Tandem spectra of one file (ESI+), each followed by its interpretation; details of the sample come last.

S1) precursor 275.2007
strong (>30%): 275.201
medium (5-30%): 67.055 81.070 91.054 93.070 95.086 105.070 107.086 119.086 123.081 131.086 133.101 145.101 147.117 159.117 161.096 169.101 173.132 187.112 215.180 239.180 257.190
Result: Ion formula C18H27O2+; adduct and structure open. Likely class: Fatty Acyls. Observed at 4.2 min.
Peak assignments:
  275.201 = C18H27O2+ (precursor)
  257.190 = C18H25O+ (loss of H2O)
  239.180 = C18H23+ (loss of 2 H2O)
  215.180 = C16H23+ (loss of C2H4O2)
  187.112 = C13H15O+ (loss of C5H12O)
  173.132 = C13H17+
  161.096 = C11H13O+
  159.117 = C12H15+
  147.117 = C11H15+
  145.101 = C11H13+
  133.101 = C10H13+
  131.086 = C10H11+
  123.081 = C8H11O+
  119.086 = C9H11+
  107.086 = C8H11+
  105.070 = C8H9+
  95.086 = C7H11+
  93.070 = C7H9+
  91.054 = C7H7+
  81.070 = C6H9+
  67.055 = C5H7+

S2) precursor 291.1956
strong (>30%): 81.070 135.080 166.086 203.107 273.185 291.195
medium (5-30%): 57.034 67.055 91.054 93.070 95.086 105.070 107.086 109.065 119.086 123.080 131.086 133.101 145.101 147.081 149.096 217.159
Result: Ion formula C18H27O3+; adduct and structure open. Observed at 4.2 min.
Peak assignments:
  291.195 = C18H27O3+ (precursor)
  273.185 = C18H25O2+ (loss of H2O)
  217.159 = C15H21O+ (loss of C3H6O2)
  203.107 = C13H15O2+ (loss of C5H12O)
  149.096 = C10H13O+
  147.081 = C10H11O+
  145.101 = C11H13+
  135.080 = C9H11O+
  133.101 = C10H13+
  131.086 = C10H11+
  123.080 = C8H11O+
  119.086 = C9H11+
  109.065 = C7H9O+
  107.086 = C8H11+
  105.070 = C8H9+
  95.086 = C7H11+
  93.070 = C7H9+
  91.054 = C7H7+
  81.070 = C6H9+
  67.055 = C5H7+
  57.034 = C3H5O+

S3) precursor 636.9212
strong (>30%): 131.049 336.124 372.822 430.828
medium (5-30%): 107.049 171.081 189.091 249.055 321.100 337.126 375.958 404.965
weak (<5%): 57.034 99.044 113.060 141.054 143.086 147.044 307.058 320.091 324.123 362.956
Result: Unknown. Observed at 4.2 min.

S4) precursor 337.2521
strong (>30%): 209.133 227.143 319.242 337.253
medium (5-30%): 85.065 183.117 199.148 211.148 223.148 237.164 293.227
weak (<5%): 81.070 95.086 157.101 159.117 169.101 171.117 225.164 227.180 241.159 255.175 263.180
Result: Best ion formula, uncertain: C24H33O+. Observed at 4.2 min.
Peak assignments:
  337.253 = C24H33O+ (precursor)
  319.242 = C24H31+ (loss of H2O)
  293.227 = C22H29+ (loss of C2H4O)
  237.164 = C18H21+
  227.143 = C16H19O+
  225.164 = C17H21+
  223.148 = C17H19+
  211.148 = C16H19+
  209.133 = C16H17+
  199.148 = C15H19+
  183.117 = C14H15+
  171.117 = C13H15+
  157.101 = C12H13+
  85.065 = C5H9O+

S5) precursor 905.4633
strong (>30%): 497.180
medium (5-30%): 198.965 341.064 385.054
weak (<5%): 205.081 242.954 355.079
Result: Not annotated. Observed at 4.3 min.

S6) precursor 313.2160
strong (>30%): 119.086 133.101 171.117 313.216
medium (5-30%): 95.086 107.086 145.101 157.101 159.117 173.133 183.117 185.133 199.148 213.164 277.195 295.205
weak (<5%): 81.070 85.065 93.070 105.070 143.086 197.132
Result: Best ion formula, uncertain: C21H29O2+. Observed at 4.3 min.
Peak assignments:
  313.216 = C21H29O2+ (precursor)
  295.205 = C21H27O+ (loss of H2O)
  277.195 = C21H25+ (loss of 2 H2O)
  213.164 = C16H21+
  199.148 = C15H19+
  197.132 = C15H17+
  185.133 = C14H17+
  183.117 = C14H15+
  173.133 = C13H17+
  171.117 = C13H15+
  159.117 = C12H15+
  157.101 = C12H13+
  145.101 = C11H13+
  143.086 = C11H11+
  133.101 = C10H13+
  119.086 = C9H11+
  107.086 = C8H11+
  105.070 = C8H9+
  95.086 = C7H11+
  93.070 = C7H9+
  85.065 = C5H9O+
  81.070 = C6H9+

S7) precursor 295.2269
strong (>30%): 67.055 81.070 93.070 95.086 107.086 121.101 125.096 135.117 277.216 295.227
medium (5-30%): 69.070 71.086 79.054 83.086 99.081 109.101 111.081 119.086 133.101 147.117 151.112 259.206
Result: Ion formula C18H31O3+; adduct and structure open. Observed at 4.3 min.
Peak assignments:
  295.227 = C18H31O3+ (precursor)
  277.216 = C18H29O2+ (loss of H2O)
  259.206 = C18H27O+ (loss of 2 H2O)
  151.112 = C10H15O+
  147.117 = C11H15+
  135.117 = C10H15+
  133.101 = C10H13+
  125.096 = C8H13O+
  121.101 = C9H13+
  119.086 = C9H11+
  111.081 = C7H11O+
  109.101 = C8H13+
  107.086 = C8H11+
  99.081 = C6H11O+
  95.086 = C7H11+
  93.070 = C7H9+
  83.086 = C6H11+
  81.070 = C6H9+
  79.054 = C6H7+
  71.086 = C5H11+
  69.070 = C5H9+
  67.055 = C5H7+

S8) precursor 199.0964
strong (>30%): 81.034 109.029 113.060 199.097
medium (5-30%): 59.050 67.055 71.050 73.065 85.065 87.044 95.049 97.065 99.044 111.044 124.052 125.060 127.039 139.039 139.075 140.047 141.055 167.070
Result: Ion C10H15O4+, likely [M+H]+ of C10H14O4; structure open. Observed at 4.3 min.
Peak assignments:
  199.097 = C10H15O4+ (precursor)
  167.070 = C9H11O3+ (loss of CH4O)
  141.055 = C7H9O3+ (loss of C3H6O)
  140.047 = C7H8O3+•
  139.075 = C8H11O2+ (loss of C2H4O2)
  139.039 = C7H7O3+ (loss of C3H8O)
  127.039 = C6H7O3+ (loss of C4H8O)
  125.060 = C7H9O2+ (loss of C3H6O2)
  124.052 = C7H8O2+•
  113.060 = C6H9O2+ (loss of C4H6O2)
  111.044 = C6H7O2+ (loss of C4H8O2)
  109.029 = C6H5O2+ (loss of C4H10O2)
  99.044 = C5H7O2+
  97.065 = C6H9O+
  95.049 = C6H7O+
  87.044 = C4H7O2+
  85.065 = C5H9O+
  81.034 = C5H5O+
  73.065 = C4H9O+
  71.050 = C4H7O+
  67.055 = C5H7+
  59.050 = C3H7O+
Candidates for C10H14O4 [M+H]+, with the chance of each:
  2-[5-(methoxymethyl)furan-2-yl]-1,3-dioxane, COCc1ccc(C2OCCCO2)o1, p=0.23
  something else, p=0.77

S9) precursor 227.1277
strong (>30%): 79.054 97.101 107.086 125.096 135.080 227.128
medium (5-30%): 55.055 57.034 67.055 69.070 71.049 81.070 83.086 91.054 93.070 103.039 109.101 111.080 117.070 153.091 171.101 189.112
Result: Ion formula C12H19O4+; adduct and structure open. Observed at 4.3 min.
Peak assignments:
  227.128 = C12H19O4+ (precursor)
  189.112 = C9H17O4+ (loss of C3H2)
  171.101 = C9H15O3+ (loss of C3H4O)
  153.091 = C9H13O2+ (loss of C3H6O2)
  135.080 = C9H11O+ (loss of C3H8O3)
  125.096 = C8H13O+
  117.070 = C9H9+
  111.080 = C7H11O+
  109.101 = C8H13+
  107.086 = C8H11+
  103.039 = C4H7O3+
  97.101 = C7H13+
  93.070 = C7H9+
  91.054 = C7H7+
  83.086 = C6H11+
  81.070 = C6H9+
  79.054 = C6H7+
  71.049 = C4H7O+
  69.070 = C5H9+
  67.055 = C5H7+
  57.034 = C3H5O+
  55.055 = C4H7+

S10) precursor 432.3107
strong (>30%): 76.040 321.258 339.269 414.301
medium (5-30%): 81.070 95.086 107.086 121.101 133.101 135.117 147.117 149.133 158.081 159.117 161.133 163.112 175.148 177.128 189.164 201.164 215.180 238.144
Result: Neutral formula C26H43NO5 ([M+H-H2O]+); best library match Glycoursodeoxycholic acid, SMILES CC(CCC(=O)NCC(=O)O)C1CCC2C3C(O)CC4CC(O)CCC4(C)C3CCC12C. Observed at 4.3 min.
Peak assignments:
  414.301 = C26H40NO3+ (loss of H2O)
  339.269 = C24H35O+ (loss of C2H7NO3)
  321.258 = C24H33+
  238.144 = C13H20NO3+
  215.180 = C16H23+
  201.164 = C15H21+
  189.164 = C14H21+
  177.128 = C12H17O+
  175.148 = C13H19+
  163.112 = C11H15O+
  161.133 = C12H17+
  159.117 = C12H15+
  158.081 = C7H12NO3+ from *C(C)CCC(=O)NCC(=O)O
  149.133 = C11H17+
  147.117 = C11H15+
  135.117 = C10H15+
  133.101 = C10H13+
  121.101 = C9H13+
  107.086 = C8H11+
  95.086 = C7H11+
  81.070 = C6H9+
  76.040 = C2H6NO2+

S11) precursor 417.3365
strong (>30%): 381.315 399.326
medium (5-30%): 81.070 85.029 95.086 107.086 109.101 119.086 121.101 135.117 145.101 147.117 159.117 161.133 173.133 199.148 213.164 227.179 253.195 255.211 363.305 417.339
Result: Ion formula C27H45O3+; adduct and structure open. Likely class: Steroids and steroid derivatives. Observed at 4.4 min.
Peak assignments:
  417.339 = C27H45O3+ (precursor)
  399.326 = C27H43O2+ (loss of H2O)
  381.315 = C27H41O+ (loss of 2 H2O)
  363.305 = C27H39+ (loss of 3 H2O)
  255.211 = C19H27+
  227.179 = C17H23+
  213.164 = C16H21+
  199.148 = C15H19+
  173.133 = C13H17+
  161.133 = C12H17+
  159.117 = C12H15+
  147.117 = C11H15+
  145.101 = C11H13+
  135.117 = C10H15+
  121.101 = C9H13+
  119.086 = C9H11+
  109.101 = C8H13+
  107.086 = C8H11+
  95.086 = C7H11+
  85.029 = C4H5O2+
  81.070 = C6H9+

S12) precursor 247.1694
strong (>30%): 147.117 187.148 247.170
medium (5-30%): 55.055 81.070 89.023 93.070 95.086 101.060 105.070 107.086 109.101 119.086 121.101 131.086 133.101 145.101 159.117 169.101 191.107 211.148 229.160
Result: Ion formula C16H23O2+; adduct and structure open. Observed at 4.4 min.
Peak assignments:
  247.170 = C16H23O2+ (precursor)
  229.160 = C16H21O+ (loss of H2O)
  211.148 = C16H19+ (loss of 2 H2O)
  191.107 = C12H15O2+ (loss of C4H8)
  187.148 = C14H19+ (loss of C2H4O2)
  169.101 = C13H13+ (loss of C3H10O2)
  159.117 = C12H15+ (loss of C4H8O2)
  147.117 = C11H15+
  145.101 = C11H13+
  133.101 = C10H13+
  131.086 = C10H11+
  121.101 = C9H13+
  119.086 = C9H11+
  109.101 = C8H13+
  107.086 = C8H11+
  105.070 = C8H9+
  101.060 = C5H9O2+
  95.086 = C7H11+
  93.070 = C7H9+
  81.070 = C6H9+
  55.055 = C4H7+

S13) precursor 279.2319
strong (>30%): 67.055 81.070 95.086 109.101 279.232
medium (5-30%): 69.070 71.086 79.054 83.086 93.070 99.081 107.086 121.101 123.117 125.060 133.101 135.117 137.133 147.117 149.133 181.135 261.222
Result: Ion formula C18H31O2+; adduct and structure open. Likely class: Fatty Acyls. Observed at 4.4 min.
Peak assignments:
  279.232 = C18H31O2+ (precursor)
  261.222 = C18H29O+ (loss of H2O)
  149.133 = C11H17+
  147.117 = C11H15+
  137.133 = C10H17+
  135.117 = C10H15+
  133.101 = C10H13+
  125.060 = C7H9O2+
  123.117 = C9H15+
  121.101 = C9H13+
  109.101 = C8H13+
  107.086 = C8H11+
  99.081 = C6H11O+
  95.086 = C7H11+
  93.070 = C7H9+
  83.086 = C6H11+
  81.070 = C6H9+
  79.054 = C6H7+
  71.086 = C5H11+
  69.070 = C5H9+
  67.055 = C5H7+

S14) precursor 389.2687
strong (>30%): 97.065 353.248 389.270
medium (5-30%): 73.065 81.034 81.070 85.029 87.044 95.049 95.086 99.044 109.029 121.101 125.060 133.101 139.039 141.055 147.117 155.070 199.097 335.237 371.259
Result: Ion formula C24H37O4+; adduct and structure open. Likely class: Steroids and steroid derivatives. Observed at 4.4 min.
Peak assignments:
  389.270 = C24H37O4+ (precursor)
  371.259 = C24H35O3+ (loss of H2O)
  353.248 = C24H33O2+ (loss of 2 H2O)
  335.237 = C24H31O+ (loss of 3 H2O)
  199.097 = C10H15O4+
  155.070 = C8H11O3+
  147.117 = C11H15+
  141.055 = C7H9O3+
  139.039 = C7H7O3+
  133.101 = C10H13+
  125.060 = C7H9O2+
  121.101 = C9H13+
  109.029 = C6H5O2+
  99.044 = C5H7O2+
  97.065 = C6H9O+
  95.086 = C7H11+
  95.049 = C6H7O+
  87.044 = C4H7O2+
  85.029 = C4H5O2+
  81.070 = C6H9+
  81.034 = C5H5O+
  73.065 = C4H9O+

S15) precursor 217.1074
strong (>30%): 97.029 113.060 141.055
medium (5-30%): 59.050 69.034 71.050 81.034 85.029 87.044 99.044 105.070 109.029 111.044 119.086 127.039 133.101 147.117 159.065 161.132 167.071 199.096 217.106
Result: Ion formula C10H17O5+; adduct and structure open. Observed at 4.4 min.
Peak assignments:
  217.106 = C10H17O5+ (precursor)
  199.096 = C10H15O4+ (loss of H2O)
  167.071 = C9H11O3+ (loss of CH6O2)
  159.065 = C7H11O4+ (loss of C3H6O)
  141.055 = C7H9O3+ (loss of C3H8O2)
  127.039 = C6H7O3+ (loss of C4H10O2)
  119.086 = C9H11+ (loss of CH6O5)
  113.060 = C6H9O2+
  111.044 = C6H7O2+
  109.029 = C6H5O2+
  105.070 = C8H9+
  99.044 = C5H7O2+
  97.029 = C5H5O2+
  87.044 = C4H7O2+
  85.029 = C4H5O2+
  81.034 = C5H5O+
  71.050 = C4H7O+
  69.034 = C4H5O+
  59.050 = C3H7O+

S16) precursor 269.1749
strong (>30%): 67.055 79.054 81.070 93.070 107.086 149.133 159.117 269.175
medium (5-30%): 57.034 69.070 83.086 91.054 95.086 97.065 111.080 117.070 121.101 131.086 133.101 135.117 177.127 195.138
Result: Ion formula C15H25O4+; adduct and structure open. Observed at 4.4 min.
Peak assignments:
  269.175 = C15H25O4+ (precursor)
  195.138 = C12H19O2+ (loss of C3H6O2)
  177.127 = C12H17O+ (loss of C3H8O3)
  159.117 = C12H15+
  149.133 = C11H17+
  135.117 = C10H15+
  133.101 = C10H13+
  131.086 = C10H11+
  121.101 = C9H13+
  117.070 = C9H9+
  111.080 = C7H11O+
  107.086 = C8H11+
  97.065 = C6H9O+
  95.086 = C7H11+
  93.070 = C7H9+
  91.054 = C7H7+
  83.086 = C6H11+
  81.070 = C6H9+
  79.054 = C6H7+
  69.070 = C5H9+
  67.055 = C5H7+
  57.034 = C3H5O+

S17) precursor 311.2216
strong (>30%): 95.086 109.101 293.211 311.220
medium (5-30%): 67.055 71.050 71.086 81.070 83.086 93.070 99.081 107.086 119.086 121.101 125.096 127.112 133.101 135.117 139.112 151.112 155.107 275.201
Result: Ion formula C18H31O4+; adduct and structure open. Observed at 4.5 min.
Peak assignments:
  311.220 = C18H31O4+ (precursor)
  293.211 = C18H29O3+ (loss of H2O)
  275.201 = C18H27O2+ (loss of 2 H2O)
  155.107 = C9H15O2+
  151.112 = C10H15O+
  139.112 = C9H15O+
  135.117 = C10H15+
  133.101 = C10H13+
  127.112 = C8H15O+
  125.096 = C8H13O+
  121.101 = C9H13+
  119.086 = C9H11+
  109.101 = C8H13+
  107.086 = C8H11+
  99.081 = C6H11O+
  95.086 = C7H11+
  93.070 = C7H9+
  83.086 = C6H11+
  81.070 = C6H9+
  71.086 = C5H11+
  71.050 = C4H7O+
  67.055 = C5H7+

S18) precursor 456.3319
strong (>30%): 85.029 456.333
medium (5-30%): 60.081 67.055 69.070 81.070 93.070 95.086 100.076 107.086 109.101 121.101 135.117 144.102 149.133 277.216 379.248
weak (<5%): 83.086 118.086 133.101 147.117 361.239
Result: acylcarnitine; CAR 18:2;O2; C25H45NO6; [M+H]+. The places of the oxygens and of any double bond are not determined. Observed at 4.5 min.
Peak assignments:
  456.333 = C25H46NO6+ (precursor)
  379.248 = C22H35O5+ (loss of C3H11NO)
  277.216 = C18H29O2+
  149.133 = C11H17+
  147.117 = C11H15+
  144.102 = C7H14NO2+
  135.117 = C10H15+
  133.101 = C10H13+
  121.101 = C9H13+
  118.086 = C5H12NO2+
  109.101 = C8H13+
  107.086 = C8H11+
  100.076 = C5H10NO+
  95.086 = C7H11+
  93.070 = C7H9+
  85.029 = C4H5O2+
  83.086 = C6H11+
  81.070 = C6H9+
  69.070 = C5H9+
  67.055 = C5H7+
  60.081 = C3H10N+

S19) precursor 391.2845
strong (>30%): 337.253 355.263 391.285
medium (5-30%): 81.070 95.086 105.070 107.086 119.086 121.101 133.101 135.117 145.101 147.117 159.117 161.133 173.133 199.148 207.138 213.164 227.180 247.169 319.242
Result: Ion C24H39O4+, likely [M+H]+ of C24H38O4; structure open. Likely class: Steroids and steroid derivatives. Observed at 4.5 min.
Peak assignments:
  391.285 = C24H39O4+ (precursor)
  355.263 = C24H35O2+ (loss of 2 H2O)
  337.253 = C24H33O+ (loss of 3 H2O)
  319.242 = C24H31+ (loss of H8O4)
  247.169 = C16H23O2+
  227.180 = C17H23+
  213.164 = C16H21+
  207.138 = C13H19O2+
  199.148 = C15H19+
  173.133 = C13H17+
  161.133 = C12H17+
  159.117 = C12H15+
  147.117 = C11H15+
  145.101 = C11H13+
  135.117 = C10H15+
  133.101 = C10H13+
  121.101 = C9H13+
  119.086 = C9H11+
  107.086 = C8H11+
  105.070 = C8H9+
  95.086 = C7H11+
  81.070 = C6H9+
Candidates, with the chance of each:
  CC(CCC(=O)O)C1CCC2C3CC(=O)C4CC(O)CCC4(C)C3CCC12C as [M+H]+, p=0.16
  3beta,7beta-Dihydroxychol-5-en-24-oic Acid, CC(CCC(=O)O)C1CCC2C3C(O)C=C4CC(O)CCC4(C)C3CCC12C as [M+H]+, p=0.06
  Muricholic acid, CC(CCC(=O)O)C1CCC2C3C(O)C(O)C4CC(O)CCC4(C)C3CCC12C as [M+H-H2O]+, p=0.04
  12alpha-hydroxy-3-oxo-5beta-cholan-24-oate, CC(CCC(=O)O)C1CCC2C3CCC4CC(=O)CCC4(C)C3CC(O)C12C as [M+H]+, p=0.04
  something else, p=0.70

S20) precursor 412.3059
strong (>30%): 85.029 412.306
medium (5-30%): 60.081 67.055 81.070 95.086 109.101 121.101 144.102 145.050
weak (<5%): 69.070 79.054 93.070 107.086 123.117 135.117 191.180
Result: Level 3: CAR 16:2;O | C23H41NO5 | [M+H]+. Observed at 4.5 min.
Peak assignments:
  412.306 = C23H42NO5+ (precursor)
  191.180 = C14H23+
  145.050 = C6H9O4+
  144.102 = C7H14NO2+
  121.101 = C9H13+
  109.101 = C8H13+
  95.086 = C7H11+
  85.029 = C4H5O2+
  81.070 = C6H9+
  69.070 = C5H9+
  67.055 = C5H7+
  60.081 = C3H10N+

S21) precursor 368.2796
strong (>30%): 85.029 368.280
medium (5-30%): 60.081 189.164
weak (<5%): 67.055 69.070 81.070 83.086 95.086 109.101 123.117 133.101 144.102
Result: Lipid: CAR 14:2 (C21H37NO4, [M+H]+). Observed at 4.5 min.
Peak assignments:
  368.280 = C21H38NO4+ (precursor)
  189.164 = C14H21+
  85.029 = C4H5O2+
  81.070 = C6H9+
  60.081 = C3H10N+

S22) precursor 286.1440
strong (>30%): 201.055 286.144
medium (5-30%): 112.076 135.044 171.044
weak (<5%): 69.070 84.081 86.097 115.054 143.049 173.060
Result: Putatively Piperine (C17H19NO3, [M+H]+): O=C(C=CC=Cc1ccc2c(c1)OCO2)N1CCCCC1. Observed at 4.5 min.
Peak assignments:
  286.144 = C17H20NO3+ (precursor)
  201.055 = C12H9O3+ from *C(=O)C=CC=Cc1ccc2c(c1)OCO2
  173.060 = C11H9O2+ from *C=CC=Cc1ccc2c(c1)OCO2
  171.044 = C11H7O2+
  143.049 = C10H7O+
  135.044 = C8H7O2+
  115.054 = C9H7+
  112.076 = C6H10NO+ from *C(=O)N1CCCCC1
  86.097 = C5H12N+ from *N1CCCCC1
  84.081 = C5H10N+ tetrahydropyridinium (piperidine type)
  69.070 = C5H9+

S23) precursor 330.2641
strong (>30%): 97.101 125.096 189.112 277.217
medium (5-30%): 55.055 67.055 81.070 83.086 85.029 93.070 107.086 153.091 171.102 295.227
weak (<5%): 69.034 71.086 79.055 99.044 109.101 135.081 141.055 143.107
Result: Ion formula C18H36NO4+; adduct and structure open. Likely class: Fatty Acyls. Observed at 4.5 min.
Peak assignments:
  295.227 = C18H31O3+ (loss of H2O + NH3)
  277.217 = C18H29O2+ (loss of 2 H2O + NH3)
  189.112 = C9H17O4+
  171.102 = C9H15O3+
  153.091 = C9H13O2+
  143.107 = C8H15O2+
  141.055 = C7H9O3+
  135.081 = C9H11O+
  125.096 = C8H13O+
  109.101 = C8H13+
  107.086 = C8H11+
  99.044 = C5H7O2+
  97.101 = C7H13+
  93.070 = C7H9+
  85.029 = C4H5O2+
  83.086 = C6H11+
  81.070 = C6H9+
  79.055 = C6H7+
  71.086 = C5H11+
  69.034 = C4H5O+
  67.055 = C5H7+
  55.055 = C4H7+

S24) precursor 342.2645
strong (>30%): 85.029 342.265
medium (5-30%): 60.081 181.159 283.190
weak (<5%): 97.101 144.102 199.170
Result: acylcarnitine; CAR 12:1; C19H35NO4; [M+H]+. Observed at 4.6 min.
Peak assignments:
  342.265 = C19H36NO4+ (precursor)
  283.190 = C16H27O4+ (loss of C3H9N)
  181.159 = C12H21O+
  85.029 = C4H5O2+
  60.081 = C3H10N+

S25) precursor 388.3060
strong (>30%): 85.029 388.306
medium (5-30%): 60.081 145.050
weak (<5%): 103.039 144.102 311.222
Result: [M+H]+ of CAR 14:0;O, C21H41NO5 (rule-based lipid annotation). Observed at 4.6 min.
Peak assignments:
  388.306 = C21H42NO5+ (precursor)
  145.050 = C6H9O4+
  144.102 = C7H14NO2+
  85.029 = C4H5O2+
  60.081 = C3H10N+

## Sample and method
Organism: Homo sapiens
Mass spectrometer: Q Exactive
This injection: clinical group: Staphylococcus aureus device infection; method: C18 reverse phase, positive ESI, Q Exactive; treatment: bacteriophage therapy with antibiotics; time: day 3; material: feces swab; extract: ethanol-water (9:1)
Dataset: Bacteriophage
Repository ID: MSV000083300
